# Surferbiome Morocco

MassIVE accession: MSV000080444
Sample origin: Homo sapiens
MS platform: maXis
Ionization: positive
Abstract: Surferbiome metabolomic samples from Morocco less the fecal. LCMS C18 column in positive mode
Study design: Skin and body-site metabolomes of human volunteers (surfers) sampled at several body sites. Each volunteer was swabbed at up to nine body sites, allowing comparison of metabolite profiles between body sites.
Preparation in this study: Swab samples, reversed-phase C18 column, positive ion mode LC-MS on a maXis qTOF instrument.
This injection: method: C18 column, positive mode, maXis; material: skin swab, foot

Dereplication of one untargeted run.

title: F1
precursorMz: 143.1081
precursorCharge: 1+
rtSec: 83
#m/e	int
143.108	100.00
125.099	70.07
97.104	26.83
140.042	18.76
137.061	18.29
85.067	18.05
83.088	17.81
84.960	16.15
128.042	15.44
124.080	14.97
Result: Composition C8H15O2+; not identified further.
Annotated peaks: m/z 143.108 C8H15O2+ (precursor); m/z 125.099 C8H13O+ (loss of H2O); m/z 97.104 C7H13+ (loss of CH2O2); m/z 85.067 C5H9O+ (loss of C3H6O)
Chance of each structure for C8H14O2 [M+H]+: 3-Hexenyl acetate, CCC=CCCOC(C)=O, p=0.29; 4,6-dimethyloxepan-2-one, CC1COC(=O)CC(C)C1, p=0.15; CCCC1CCCC(=O)O1, p=0.08; gamma-Octanolactone, CCCCC1CCC(=O)O1, p=0.05; other, p=0.43

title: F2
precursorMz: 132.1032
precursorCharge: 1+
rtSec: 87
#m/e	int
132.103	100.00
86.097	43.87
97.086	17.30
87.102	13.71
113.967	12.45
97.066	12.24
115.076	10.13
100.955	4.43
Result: C6H14NO2+; most likely C6H13NO2 as [M+H]+. No structure assigned.
Annotated peaks: m/z 132.103 C6H14NO2+ (precursor); m/z 115.076 C6H11O2+ (loss of NH3); m/z 97.066 C6H9O+ (loss of H2O + NH3); m/z 86.097 C5H12N+ (loss of CH2O2)
Chance of each structure for C6H13NO2 [M+H]+: Leucine, CC(C)CC(N)C(=O)O, p=0.29; Isoleucine, CCC(C)C(N)C(=O)O, p=0.07; other, p=0.64

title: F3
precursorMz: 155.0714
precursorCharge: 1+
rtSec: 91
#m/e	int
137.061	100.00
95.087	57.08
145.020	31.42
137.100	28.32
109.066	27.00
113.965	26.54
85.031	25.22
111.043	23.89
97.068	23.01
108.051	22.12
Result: Composition C8H11O3+; not identified further.
Annotated peaks: m/z 137.061 C8H9O2+ (loss of H2O); m/z 109.066 C7H9O+ (loss of CH2O2); m/z 85.031 C4H5O2+ (loss of C4H6O)

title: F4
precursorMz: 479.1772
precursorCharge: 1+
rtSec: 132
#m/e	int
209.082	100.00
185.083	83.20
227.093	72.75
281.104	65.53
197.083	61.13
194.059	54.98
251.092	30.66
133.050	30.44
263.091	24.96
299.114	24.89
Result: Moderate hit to Kelampayoside A, COc1cc(OC2OC(COC3OCC(O)(CO)C3O)C(O)C(O)C2O)cc(OC)c1OC; C20H30O13 as [M+H]+. The formula is firmer than the structure. The isomer 2-[(3,4,5-trihydroxyoxan-2-yl)oxymethyl]-6-(3,4,5-trimethoxyphenoxy)oxane-3,4,5-triol (COc1cc(OC2OC(COC3OCC(O)C(O)C3O)C(O)C(O)C2O)cc(OC)c1OC) fits about as well.
Annotated peaks: m/z 299.114 C14H19O7+; m/z 281.104 C14H17O6+; m/z 263.091 C14H15O5+; m/z 251.092 C13H15O5+; m/z 227.093 C11H15O5+; m/z 209.082 C11H13O4+; m/z 197.083 C10H13O4+; m/z 185.083 C9H13O4+; m/z 133.050 C5H9O4+

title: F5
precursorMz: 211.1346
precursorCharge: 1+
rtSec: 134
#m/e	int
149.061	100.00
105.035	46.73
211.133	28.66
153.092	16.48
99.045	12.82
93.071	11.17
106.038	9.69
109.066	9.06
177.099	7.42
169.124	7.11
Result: Composition C12H19O3+; not identified further.
Annotated peaks: m/z 211.133 C12H19O3+ (precursor); m/z 169.124 C10H17O2+ (loss of C2H2O); m/z 153.092 C9H13O2+ (loss of C3H6O); m/z 149.061 C9H9O2+ (loss of C3H10O); m/z 109.066 C7H9O+; m/z 105.035 C7H5O+; m/z 99.045 C5H7O2+; m/z 93.071 C7H9+

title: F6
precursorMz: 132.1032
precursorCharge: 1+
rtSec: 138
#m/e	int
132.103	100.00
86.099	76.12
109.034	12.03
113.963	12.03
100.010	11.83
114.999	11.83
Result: C6H14NO2+; most likely C6H13NO2 as [M+H]+. No structure assigned. Class: Carboxylic acids and derivatives.
Annotated peaks: m/z 132.103 C6H14NO2+ (precursor); m/z 86.099 C5H12N+ (loss of CH2O2)
Chance of each structure for C6H13NO2 [M+H]+: Isoleucine, CCC(C)C(N)C(=O)O, p=0.26; Leucine, CC(C)CC(N)C(=O)O, p=0.06; other, p=0.68

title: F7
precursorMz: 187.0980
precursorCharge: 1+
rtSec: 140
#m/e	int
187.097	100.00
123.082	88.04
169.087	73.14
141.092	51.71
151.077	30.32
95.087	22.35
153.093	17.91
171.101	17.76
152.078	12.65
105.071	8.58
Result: C9H15O4+; most likely C9H14O4 as [M+H]+. No structure assigned.
Annotated peaks: m/z 187.097 C9H15O4+ (precursor); m/z 169.087 C9H13O3+ (loss of H2O); m/z 151.077 C9H11O2+ (loss of 2 H2O); m/z 141.092 C8H13O2+ (loss of CH2O2); m/z 123.082 C8H11O+ (loss of CH2O2 + H2O); m/z 105.071 C8H9+ (loss of CH6O4); m/z 95.087 C7H11+ (loss of C2H4O4)

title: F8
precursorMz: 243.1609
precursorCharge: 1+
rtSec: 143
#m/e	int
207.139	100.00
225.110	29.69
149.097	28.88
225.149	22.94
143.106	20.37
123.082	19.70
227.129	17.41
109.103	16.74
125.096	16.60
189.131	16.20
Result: Composition C13H23O4+; not identified further.
Annotated peaks: m/z 227.129 C12H19O4+ (loss of CH4); m/z 225.149 C13H21O3+ (loss of H2O); m/z 207.139 C13H19O2+ (loss of 2 H2O); m/z 149.097 C10H13O+ (loss of C3H10O3); m/z 125.096 C8H13O+; m/z 123.082 C8H11O+; m/z 109.103 C8H13+
